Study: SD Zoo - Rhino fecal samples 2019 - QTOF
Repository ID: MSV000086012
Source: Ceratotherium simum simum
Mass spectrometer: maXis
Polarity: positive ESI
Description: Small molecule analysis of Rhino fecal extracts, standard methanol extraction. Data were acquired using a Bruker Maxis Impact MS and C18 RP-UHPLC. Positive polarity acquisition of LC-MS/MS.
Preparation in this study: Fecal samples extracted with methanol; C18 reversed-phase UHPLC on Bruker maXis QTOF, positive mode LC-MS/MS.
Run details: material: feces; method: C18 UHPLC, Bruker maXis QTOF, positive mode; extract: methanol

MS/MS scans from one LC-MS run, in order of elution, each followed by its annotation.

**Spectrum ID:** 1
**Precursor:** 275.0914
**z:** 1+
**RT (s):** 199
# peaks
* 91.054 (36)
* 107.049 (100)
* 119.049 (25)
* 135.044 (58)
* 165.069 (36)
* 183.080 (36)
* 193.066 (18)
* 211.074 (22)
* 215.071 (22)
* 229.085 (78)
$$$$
C15H15O5+; most likely C15H14O5 as [M+H]+. No structure assigned. (p = 0.98).
Assigned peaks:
- 91.054 C7H7+ loss of C8H8O5
- 107.049 C7H7O+ loss of C8H8O4
- 119.049 C8H7O+ loss of C7H8O4
- 135.044 C8H7O2+ loss of C7H8O3
- 165.069 C13H9+ loss of C2H6O5
- 183.080 C13H11O+ loss of C2H4O4
- 211.074 C14H11O2+ loss of CH2O2 + H2O
- 215.071 C13H11O3+ loss of C2H4O2
- 229.085 C14H13O3+ loss of CH2O2
Chance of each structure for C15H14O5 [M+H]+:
- O=C(O)C(Cc1ccc(O)cc1)c1cc(O)cc(O)c1 (in silico), p=0.06
- 3-(2,4-dihydroxyphenyl)-2-(4-hydroxyphenyl)propanoic acid, O=C(O)C(Cc1ccc(O)cc1O)c1ccc(O)cc1, p=0.03
- O=C(O)C(Cc1cccc(O)c1)c1cc(O)cc(O)c1 (in silico), p=0.03
- none of these, p=0.88

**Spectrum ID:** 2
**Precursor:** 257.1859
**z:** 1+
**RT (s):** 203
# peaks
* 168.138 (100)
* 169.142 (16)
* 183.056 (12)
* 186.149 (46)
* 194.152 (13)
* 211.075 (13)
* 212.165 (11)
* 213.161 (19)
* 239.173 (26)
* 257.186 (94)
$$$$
Ion formula probably C13H25N2O3+. (p = 0.76).
Assigned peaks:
- 168.138 C10H18NO+ loss of C3H7NO2
- 186.149 C10H20NO2+ loss of C3H5NO
- 194.152 C12H20NO+ loss of CH5NO2
- 212.165 C12H22NO2+ loss of CH3NO
- 213.161 C11H21N2O2+ loss of C2H4O
- 257.186 precursor

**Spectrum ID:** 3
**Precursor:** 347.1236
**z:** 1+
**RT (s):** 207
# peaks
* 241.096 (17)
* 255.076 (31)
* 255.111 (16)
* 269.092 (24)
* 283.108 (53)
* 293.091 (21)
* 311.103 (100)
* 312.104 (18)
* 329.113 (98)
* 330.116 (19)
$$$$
C17H19N2O6+; most likely C17H18N2O6 as [M+H]+. No structure assigned. (p = 0.95).
Assigned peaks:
- 241.096 C14H13N2O2+ loss of C3H6O4
- 255.076 C14H11N2O3+ loss of C3H8O3
- 255.111 C15H15N2O2+ loss of C2H4O4
- 269.092 C15H13N2O3+ loss of C2H6O3
- 283.108 C16H15N2O3+ loss of CH2O2 + H2O
- 293.091 C17H13N2O3+ loss of 3 H2O
- 311.103 C17H15N2O4+ loss of 2 H2O
- 329.113 C17H17N2O5+ loss of H2O

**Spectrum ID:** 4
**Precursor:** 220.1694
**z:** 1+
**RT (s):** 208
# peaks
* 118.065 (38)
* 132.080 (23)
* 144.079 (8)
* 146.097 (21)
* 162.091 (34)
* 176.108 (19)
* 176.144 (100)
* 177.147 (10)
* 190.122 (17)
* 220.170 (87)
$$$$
C14H22NO+; most likely C14H21NO as [M+H]+. No structure assigned. (p = 0.96).
Assigned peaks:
- 118.065 C8H8N+ loss of C6H14O
- 132.080 C9H10N+ loss of C5H12O
- 146.097 C10H12N+ loss of C4H10O
- 162.091 C10H12NO+ loss of C4H10
- 176.108 C11H14NO+ loss of C3H8
- 176.144 C12H18N+ loss of C2H4O
- 190.122 C12H16NO+ loss of C2H6
- 220.170 precursor
Chance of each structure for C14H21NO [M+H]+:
- 4-(4-butylphenyl)morpholine, CCCCc1ccc(N2CCOCC2)cc1, p=0.14
- 4-[4-(2-methylpropyl)phenyl]morpholine, CC(C)Cc1ccc(N2CCOCC2)cc1, p=0.05
- 4-[3-(2-methylpropyl)phenyl]morpholine, CC(C)Cc1cccc(N2CCOCC2)c1, p=0.04
- none of these, p=0.77

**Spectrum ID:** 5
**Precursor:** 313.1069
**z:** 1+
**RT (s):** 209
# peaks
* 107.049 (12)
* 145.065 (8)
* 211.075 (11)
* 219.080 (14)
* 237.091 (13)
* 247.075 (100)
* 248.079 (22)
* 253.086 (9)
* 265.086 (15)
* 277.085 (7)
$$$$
Composition C18H17O5+; not identified further. (p = 1.00).
Assigned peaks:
- 107.049 C7H7O+
- 145.065 C10H9O+ loss of C8H8O4
- 211.075 C14H11O2+ loss of C4H6O3
- 219.080 C16H11O+ loss of C2H6O4
- 237.091 C16H13O2+ loss of C2H4O3
- 247.075 C17H11O2+ loss of CH6O3
- 253.086 C16H13O3+ loss of C2H4O2
- 265.086 C17H13O3+ loss of CH4O2
- 277.085 C18H13O3+ loss of 2 H2O

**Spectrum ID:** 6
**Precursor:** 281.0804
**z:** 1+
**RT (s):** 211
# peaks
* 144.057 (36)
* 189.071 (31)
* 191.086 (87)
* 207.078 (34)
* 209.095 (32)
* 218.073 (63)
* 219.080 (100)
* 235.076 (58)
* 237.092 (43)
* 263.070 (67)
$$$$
Composition C17H13O4+; not identified further. (p = 1.00).
Assigned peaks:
- 189.071 C15H9+ loss of C2H4O4
- 191.086 C15H11+ loss of C2H2O4
- 209.095 C15H13O+ loss of C2O3
- 219.080 C16H11O+ loss of CH2O3
- 235.076 C16H11O2+ loss of CH2O2
- 237.092 C16H13O2+ loss of CO2
- 263.070 C17H11O3+ loss of H2O

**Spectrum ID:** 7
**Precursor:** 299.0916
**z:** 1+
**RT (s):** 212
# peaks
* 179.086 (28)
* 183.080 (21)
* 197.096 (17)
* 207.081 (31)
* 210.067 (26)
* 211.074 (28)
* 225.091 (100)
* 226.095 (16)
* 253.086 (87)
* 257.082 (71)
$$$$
Composition C17H15O5+; not identified further. (p = 1.00).
Assigned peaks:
- 179.086 C14H11+ loss of C3H4O5
- 183.080 C13H11O+ loss of C4H4O4
- 197.096 C14H13O+ loss of C3H2O4
- 207.081 C15H11O+ loss of C2H4O4
- 211.074 C14H11O2+ loss of C3H4O3
- 225.091 C15H13O2+ loss of C2H2O3
- 253.086 C16H13O3+ loss of CH2O2
- 257.082 C15H13O4+ loss of C2H2O

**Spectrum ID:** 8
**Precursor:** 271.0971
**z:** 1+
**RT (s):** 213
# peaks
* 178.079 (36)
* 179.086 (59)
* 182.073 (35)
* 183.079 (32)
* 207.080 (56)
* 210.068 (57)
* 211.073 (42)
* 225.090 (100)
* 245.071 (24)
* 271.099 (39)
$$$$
Composition C16H15O4+; not identified further. (p = 1.00).
Assigned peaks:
- 179.086 C14H11+ loss of C2H4O4
- 183.079 C13H11O+ loss of C3H4O3
- 207.080 C15H11O+ loss of CH2O2 + H2O
- 211.073 C14H11O2+ loss of C2H4O2
- 225.090 C15H13O2+ loss of CH2O2
- 271.099 precursor

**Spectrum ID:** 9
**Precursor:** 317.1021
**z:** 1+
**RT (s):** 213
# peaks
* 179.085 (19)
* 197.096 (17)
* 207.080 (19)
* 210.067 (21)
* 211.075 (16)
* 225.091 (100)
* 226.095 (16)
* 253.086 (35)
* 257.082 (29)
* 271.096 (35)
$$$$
C17H17O6+; most likely C17H16O6 as [M+H]+. No structure assigned. (p = 0.95).
Assigned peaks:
- 179.085 C14H11+ loss of C3H6O6
- 197.096 C14H13O+ loss of C3H4O5
- 207.080 C15H11O+ loss of C2H6O5
- 211.075 C14H11O2+ loss of C3H6O4
- 225.091 C15H13O2+ loss of C2H4O4
- 253.086 C16H13O3+ loss of CH2O2 + H2O
- 257.082 C15H13O4+ loss of C2H4O2
- 271.096 C16H15O4+ loss of CH2O2
Chance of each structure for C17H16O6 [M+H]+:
- O=C(O)Cc1cc(Cc2ccc(O)c(CC(=O)O)c2)ccc1O, p=0.08
- O=C(O)CCc1ccc(O)c(-c2cc(CC(=O)O)ccc2O)c1 (in silico), p=0.03
- none of these, p=0.89

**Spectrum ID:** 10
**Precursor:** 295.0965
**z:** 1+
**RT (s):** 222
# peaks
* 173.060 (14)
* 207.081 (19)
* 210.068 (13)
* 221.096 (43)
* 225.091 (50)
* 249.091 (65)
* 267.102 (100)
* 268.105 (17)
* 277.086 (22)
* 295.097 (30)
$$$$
Composition C18H15O4+; not identified further. (p = 1.00).
Assigned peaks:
- 173.060 C11H9O2+ loss of C7H6O2
- 207.081 C15H11O+ loss of C3H4O3
- 221.096 C16H13O+ loss of C2H2O3
- 225.091 C15H13O2+ loss of C3H2O2
- 249.091 C17H13O2+ loss of CH2O2
- 267.102 C17H15O3+ loss of CO
- 277.086 C18H13O3+ loss of H2O
- 295.097 precursor

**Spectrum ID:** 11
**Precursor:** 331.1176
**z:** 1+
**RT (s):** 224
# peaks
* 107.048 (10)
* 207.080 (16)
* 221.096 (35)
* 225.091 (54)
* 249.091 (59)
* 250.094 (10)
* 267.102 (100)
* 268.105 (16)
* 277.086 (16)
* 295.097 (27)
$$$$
C18H19O6+; most likely C18H18O6 as [M+H]+. No structure assigned. (p = 1.00).
Assigned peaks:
- 107.048 C7H7O+
- 207.080 C15H11O+ loss of C3H8O5
- 221.096 C16H13O+ loss of C2H6O5
- 225.091 C15H13O2+ loss of C3H6O4
- 249.091 C17H13O2+ loss of CH6O4
- 267.102 C17H15O3+ loss of CH2O2 + H2O
- 277.086 C18H13O3+ loss of 3 H2O
- 295.097 C18H15O4+ loss of 2 H2O

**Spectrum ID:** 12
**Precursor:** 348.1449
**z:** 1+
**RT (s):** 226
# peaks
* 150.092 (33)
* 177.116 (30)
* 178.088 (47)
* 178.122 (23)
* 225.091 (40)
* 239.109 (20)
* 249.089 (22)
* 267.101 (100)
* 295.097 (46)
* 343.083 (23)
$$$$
Composition C18H22NO6+; not identified further. (p = 0.96).
Assigned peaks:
- 150.092 C9H12NO+ loss of C9H10O5
- 178.122 C11H16NO+ loss of C7H6O5
- 225.091 C15H13O2+ loss of C3H9NO4
- 249.089 C17H13O2+ loss of CH9NO4
- 267.101 C17H15O3+ loss of CH7NO3
- 295.097 C18H15O4+ loss of 2 H2O + NH3

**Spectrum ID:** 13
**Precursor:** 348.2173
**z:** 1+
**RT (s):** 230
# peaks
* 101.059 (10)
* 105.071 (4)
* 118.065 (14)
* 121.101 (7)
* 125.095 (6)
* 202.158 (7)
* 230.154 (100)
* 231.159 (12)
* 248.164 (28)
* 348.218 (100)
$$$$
Composition C20H30NO4+; not identified further. (p = 0.99).
Assigned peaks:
- 101.059 C5H9O2+
- 118.065 C8H8N+
- 121.101 C9H13+
- 125.095 C8H13O+
- 202.158 C14H20N+ loss of C6H10O4
- 230.154 C15H20NO+ loss of C5H10O3
- 248.164 C15H22NO2+ loss of C5H8O2
- 348.218 precursor

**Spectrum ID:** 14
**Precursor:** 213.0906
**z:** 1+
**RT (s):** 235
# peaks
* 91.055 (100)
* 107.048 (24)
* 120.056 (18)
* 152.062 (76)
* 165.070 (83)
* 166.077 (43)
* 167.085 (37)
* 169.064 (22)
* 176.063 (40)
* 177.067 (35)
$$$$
C14H13O2+; most likely C14H12O2 as [M+H]+. No structure assigned. (p = 0.90).
Assigned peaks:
- 91.055 C7H7+ loss of C7H6O2
- 107.048 C7H7O+ loss of C7H6O
- 165.070 C13H9+ loss of CH4O2
- 167.085 C13H11+ loss of CH2O2
- 169.064 C12H9O+ loss of C2H4O
Chance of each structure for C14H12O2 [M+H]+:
- 3-[(E)-2-(4-hydroxyphenyl)ethenyl]phenol, Oc1ccc(C=Cc2cccc(O)c2)cc1, p=0.08
- stilbene-4,4'-diol, Oc1ccc(C=Cc2ccc(O)cc2)cc1, p=0.07
- none of these, p=0.85

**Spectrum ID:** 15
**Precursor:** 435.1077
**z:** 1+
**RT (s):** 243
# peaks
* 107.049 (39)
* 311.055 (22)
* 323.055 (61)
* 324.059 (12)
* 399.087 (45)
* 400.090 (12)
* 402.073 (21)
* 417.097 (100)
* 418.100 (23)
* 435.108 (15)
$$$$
C24H19O8+; most likely C24H18O8 as [M+H]+. No structure assigned. (p = 0.94).
Assigned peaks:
- 107.049 C7H7O+
- 311.055 C17H11O6+ loss of C7H8O2
- 323.055 C18H11O6+ loss of C6H8O2
- 399.087 C24H15O6+ loss of 2 H2O
- 417.097 C24H17O7+ loss of H2O
- 435.108 precursor

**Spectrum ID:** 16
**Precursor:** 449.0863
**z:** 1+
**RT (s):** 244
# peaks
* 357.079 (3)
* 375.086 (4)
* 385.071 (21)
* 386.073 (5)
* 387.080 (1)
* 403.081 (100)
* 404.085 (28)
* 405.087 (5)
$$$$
C24H17O9+; most likely C24H16O9 as [M+H]+. No structure assigned. (p = 0.98).
Assigned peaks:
- 385.071 C23H13O6+ loss of CH2O2 + H2O
- 403.081 C23H15O7+ loss of CH2O2
Chance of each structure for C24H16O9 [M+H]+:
- CC(C(=O)O)c1c(O)cc2c(c1C(=O)O)C1(OC(=O)c3ccccc31)c1ccc(O)cc1O2, p=0.04
- 11-O-Demethyl-6-deoxypradinone I, Cc1cc2c(c(O)c1C(=O)O)-c1c(cc3c(c1O)C(=O)c1cc(O)cc(O)c1C3=O)CC2O, p=0.04
- CC(C(=O)O)c1ccc2c(c1C(=O)O)C(=O)OC21c2ccc(O)cc2Oc2cc(O)ccc21, p=0.04
- none of these, p=0.88

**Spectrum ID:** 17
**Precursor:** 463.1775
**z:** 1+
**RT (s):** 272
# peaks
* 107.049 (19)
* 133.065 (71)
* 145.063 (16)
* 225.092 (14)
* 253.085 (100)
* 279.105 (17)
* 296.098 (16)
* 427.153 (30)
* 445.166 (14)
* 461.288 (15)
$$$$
Composition C27H27O7+; not identified further. (p = 0.95).
Assigned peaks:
- 107.049 C7H7O+
- 133.065 C9H9O+
- 225.092 C15H13O2+
- 253.085 C16H13O3+
- 427.153 C27H23O5+ loss of 2 H2O
- 445.166 C27H25O6+ loss of H2O

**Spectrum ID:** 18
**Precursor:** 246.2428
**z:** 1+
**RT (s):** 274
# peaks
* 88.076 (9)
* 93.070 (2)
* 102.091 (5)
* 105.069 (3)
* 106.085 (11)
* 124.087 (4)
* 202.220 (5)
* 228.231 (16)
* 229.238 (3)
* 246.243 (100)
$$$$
Composition C14H32NO2+; not identified further. (p = 1.00).
Assigned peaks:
- 88.076 C4H10NO+ loss of C10H22O
- 93.070 C7H9+ loss of C7H23NO2
- 102.091 C5H12NO+ loss of C9H20O
- 106.085 C4H12NO2+ loss of C10H20
- 228.231 C14H30NO+ loss of H2O
- 246.243 precursor
Chance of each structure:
- 2-[decyl(2-hydroxyethyl)amino]ethanol, CCCCCCCCCCN(CCO)CCO as [M+H]+, p=0.43
- Myristic acid, CCCCCCCCCCCCCC(=O)O as [M+NH4]+, p=0.12
- none of these, p=0.45

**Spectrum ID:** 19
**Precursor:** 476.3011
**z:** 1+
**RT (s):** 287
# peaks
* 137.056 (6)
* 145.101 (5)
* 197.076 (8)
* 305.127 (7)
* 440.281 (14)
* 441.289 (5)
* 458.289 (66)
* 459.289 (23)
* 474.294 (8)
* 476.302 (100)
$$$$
Composition C27H42NO6+; not identified further. (p = 0.97).
Assigned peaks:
- 145.101 C11H13+
- 440.281 C27H38NO4+ loss of 2 H2O
- 458.289 C27H40NO5+ loss of H2O

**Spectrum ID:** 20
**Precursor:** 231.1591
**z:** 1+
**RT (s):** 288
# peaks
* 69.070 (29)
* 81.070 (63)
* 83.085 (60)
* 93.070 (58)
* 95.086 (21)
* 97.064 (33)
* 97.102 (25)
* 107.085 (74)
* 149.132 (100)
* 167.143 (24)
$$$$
Formula C12H22O4, ion [M+H]+. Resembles Dodecanedioic acid (O=C(O)CCCCCCCCCCC(=O)O) but not peak for peak; possibly an isomer. The spectrum does not place double bonds or branches.
Assigned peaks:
- 69.070 C5H9+ loss of C7H14O4
- 81.070 C6H9+ loss of C6H14O4
- 83.085 C6H11+ loss of C6H12O4
- 93.070 C7H9+ loss of C5H14O4
- 95.086 C7H11+ loss of C5H12O4
- 97.064 C6H9O+ loss of C6H14O3
- 107.085 C8H11+ loss of C4H12O4
- 149.132 C11H17+ loss of CH6O4
- 167.143 C11H19O+ loss of CH2O2 + H2O

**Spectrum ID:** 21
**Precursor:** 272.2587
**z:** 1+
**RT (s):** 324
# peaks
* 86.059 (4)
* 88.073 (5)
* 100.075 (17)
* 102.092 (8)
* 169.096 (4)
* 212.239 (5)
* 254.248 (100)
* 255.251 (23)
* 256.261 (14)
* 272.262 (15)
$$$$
C16H34NO2+; most likely C16H33NO2 as [M+H]+. No structure assigned. (p = 0.79).
Assigned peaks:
- 86.059 C4H8NO+ loss of C12H26O
- 100.075 C5H10NO+ loss of C11H24O
- 102.092 C5H12NO+ loss of C11H22O
- 254.248 C16H32NO+ loss of H2O
Chance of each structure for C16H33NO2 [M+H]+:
- CCCCCCCCCCCCN1CCOC(O)C1 (in silico), p=0.11
- none of these, p=0.89

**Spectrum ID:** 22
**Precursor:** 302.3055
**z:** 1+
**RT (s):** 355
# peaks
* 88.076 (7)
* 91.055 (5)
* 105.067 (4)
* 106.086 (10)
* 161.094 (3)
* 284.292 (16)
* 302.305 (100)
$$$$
Composition C18H40NO2+; not identified further. (p = 1.00).
Assigned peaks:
- 284.292 C18H38NO+ loss of H2O
- 302.305 precursor

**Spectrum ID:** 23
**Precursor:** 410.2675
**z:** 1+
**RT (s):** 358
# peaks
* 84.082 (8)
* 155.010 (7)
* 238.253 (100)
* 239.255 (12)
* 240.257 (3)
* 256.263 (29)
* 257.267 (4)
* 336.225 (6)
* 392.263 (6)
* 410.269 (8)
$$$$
Lipid LPE O-14:1 (C19H40NO6P, [M+H]+); chains and positions are not fixed. (p = 0.92).
Assigned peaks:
- 84.082 C5H10N+
- 155.010 C3H8O5P+
- 238.253 C16H32N+ loss of C3H9O6P
- 256.263 C16H34NO+ loss of C3H7O5P
- 410.269 precursor

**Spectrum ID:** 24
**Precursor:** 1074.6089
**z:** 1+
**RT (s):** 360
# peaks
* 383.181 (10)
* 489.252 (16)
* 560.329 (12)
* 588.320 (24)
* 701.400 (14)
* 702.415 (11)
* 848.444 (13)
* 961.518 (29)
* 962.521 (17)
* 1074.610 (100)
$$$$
C56H84N9O10S+; most likely C56H83N9O10S as [M+H]+. No structure assigned. (p = 0.92).
Chance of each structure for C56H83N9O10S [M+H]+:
- CCC(C)C1N=C(O)C(CC(C)C)N=C(O)C(CC[S+](C)[O-])N=C(O)C(C(C)CC)N=C(O)C(C(C)C)N=C(O)C(Cc2ccccc2)N=C(O)C(Cc2ccccc2)N=C(O)C2CCCN2C(=O)C2CCCN2C1=O, p=0.49
- Cyclolinopeptide C, CCC(C)C1NC(=O)C(CC[S+](C)[O-])NC(=O)C(C(C)CC)NC(=O)C(C(C)C)NC(=O)C(Cc2ccccc2)NC(=O)C(Cc2ccccc2)NC(=O)C2CCCN2C(=O)C2CCCN2C(=O)C(C(C)CC)NC1=O, p=0.18
- none of these, p=0.33

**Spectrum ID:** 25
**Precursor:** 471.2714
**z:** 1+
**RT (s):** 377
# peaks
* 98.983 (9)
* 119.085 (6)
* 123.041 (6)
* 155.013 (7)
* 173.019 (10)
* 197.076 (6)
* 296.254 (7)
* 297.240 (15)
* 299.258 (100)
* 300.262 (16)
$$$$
Lipid LPG 15:0 (C21H43O9P, [M+H]+); chains and positions are not fixed. (p = 0.92).
Assigned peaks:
- 98.983 H4O4P+
- 119.085 C9H11+
- 173.019 C3H10O6P+
- 297.240 C18H33O3+ loss of C3H11O6P
- 299.258 C18H35O3+ loss of C3H9O6P

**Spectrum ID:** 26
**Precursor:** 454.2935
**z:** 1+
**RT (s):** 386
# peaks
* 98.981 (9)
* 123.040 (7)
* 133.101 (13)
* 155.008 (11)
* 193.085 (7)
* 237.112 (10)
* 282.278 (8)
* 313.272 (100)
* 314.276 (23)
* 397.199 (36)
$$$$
Lipid: LPE 16:0 (C21H44NO7P, [M+H]+).
Assigned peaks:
- 133.101 C10H13+
- 193.085 C11H13O3+
- 237.112 C13H17O4+
- 282.278 C18H36NO+ loss of C3H9O6P
- 313.272 C19H37O3+ loss of C2H8NO4P

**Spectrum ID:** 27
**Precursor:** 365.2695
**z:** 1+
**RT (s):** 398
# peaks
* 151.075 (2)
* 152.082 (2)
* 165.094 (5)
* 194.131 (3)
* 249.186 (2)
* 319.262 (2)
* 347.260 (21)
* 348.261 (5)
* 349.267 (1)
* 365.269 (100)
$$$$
C22H37O4+; most likely C22H36O4 as [M+H]+. No structure assigned. (p = 0.91).
Assigned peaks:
- 151.075 C9H11O2+
- 249.186 C16H25O2+ loss of C6H12O2
- 319.262 C21H35O2+ loss of CH2O2
- 347.260 C22H35O3+ loss of H2O

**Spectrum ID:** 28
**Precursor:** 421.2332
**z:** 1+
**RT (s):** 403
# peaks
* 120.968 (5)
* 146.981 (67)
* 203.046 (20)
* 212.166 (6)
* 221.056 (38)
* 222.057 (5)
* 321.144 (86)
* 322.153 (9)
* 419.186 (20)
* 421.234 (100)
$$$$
C18H39NaO7P+; most likely C18H39O7P as [M+Na]+. No structure assigned. (p = 0.98).
Assigned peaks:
- 120.968 C2H2O4P+
- 146.981 C2H5NaO4P+
- 321.144 C12H27NaO6P+ loss of C6H12O
- 421.234 precursor
Chance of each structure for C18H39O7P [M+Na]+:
- Tri(butoxyethyl)phosphate, CCCCOCCOP(=O)(OCCOCCCC)OCCOCCCC, p=0.17
- none of these, p=0.83

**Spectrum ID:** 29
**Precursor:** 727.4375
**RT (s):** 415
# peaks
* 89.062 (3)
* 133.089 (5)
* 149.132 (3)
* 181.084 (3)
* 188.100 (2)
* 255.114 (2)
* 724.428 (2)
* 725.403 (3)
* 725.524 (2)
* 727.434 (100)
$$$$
No annotation.

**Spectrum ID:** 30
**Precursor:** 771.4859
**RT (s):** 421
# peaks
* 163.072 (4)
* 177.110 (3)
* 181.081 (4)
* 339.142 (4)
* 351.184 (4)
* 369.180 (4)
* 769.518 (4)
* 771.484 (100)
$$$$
No annotation.

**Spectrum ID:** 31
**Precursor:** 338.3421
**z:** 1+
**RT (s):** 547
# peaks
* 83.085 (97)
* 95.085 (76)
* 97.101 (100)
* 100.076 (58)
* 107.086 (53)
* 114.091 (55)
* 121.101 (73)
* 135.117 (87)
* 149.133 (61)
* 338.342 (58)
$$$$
Composition C22H44NO+; not identified further. (p = 1.00).
Assigned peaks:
- 83.085 C6H11+
- 95.085 C7H11+
- 97.101 C7H13+
- 100.076 C5H10NO+
- 107.086 C8H11+
- 114.091 C6H12NO+
- 121.101 C9H13+
- 135.117 C10H15+
- 149.133 C11H17+ loss of C11H27NO
- 338.342 precursor

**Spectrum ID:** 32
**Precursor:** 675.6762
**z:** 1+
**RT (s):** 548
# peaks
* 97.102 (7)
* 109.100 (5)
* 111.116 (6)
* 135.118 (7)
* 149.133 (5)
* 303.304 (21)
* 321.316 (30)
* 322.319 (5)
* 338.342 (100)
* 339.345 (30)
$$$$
Composition C44H87N2O2+; not identified further. Class: Fatty Acyls. (p = 0.99).
Assigned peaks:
- 97.102 C7H13+
- 109.100 C8H13+
- 111.116 C8H15+
- 135.118 C10H15+
- 149.133 C11H17+
- 303.304 C22H39+
- 321.316 C22H41O+
- 338.342 C22H44NO+

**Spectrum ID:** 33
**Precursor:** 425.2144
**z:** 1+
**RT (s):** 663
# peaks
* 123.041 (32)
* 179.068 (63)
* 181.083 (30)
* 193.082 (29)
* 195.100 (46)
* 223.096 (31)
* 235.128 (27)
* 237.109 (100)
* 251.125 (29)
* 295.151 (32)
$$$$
C20H34NaO8+; most likely C20H34O8 as [M+Na]+. No structure assigned. (p = 0.91).
Assigned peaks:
- 123.041 C5H8NaO2+
- 179.068 C8H12NaO3+
- 181.083 C8H14NaO3+
- 193.082 C9H14NaO3+
- 223.096 C12H15O4+
- 237.109 C11H18NaO4+ loss of C9H16O4
- 251.125 C12H20NaO4+ loss of C8H14O4

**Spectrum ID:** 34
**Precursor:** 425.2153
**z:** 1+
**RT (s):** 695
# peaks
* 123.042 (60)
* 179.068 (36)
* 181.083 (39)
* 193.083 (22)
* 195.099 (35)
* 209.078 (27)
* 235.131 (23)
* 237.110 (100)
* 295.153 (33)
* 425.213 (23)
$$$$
C20H34NaO8+; most likely C20H34O8 as [M+Na]+. No structure assigned. (p = 0.91).
Assigned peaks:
- 123.042 C5H8NaO2+
- 179.068 C8H12NaO3+
- 181.083 C8H14NaO3+
- 193.083 C9H14NaO3+
- 195.099 C9H16NaO3+
- 209.078 C9H14NaO4+
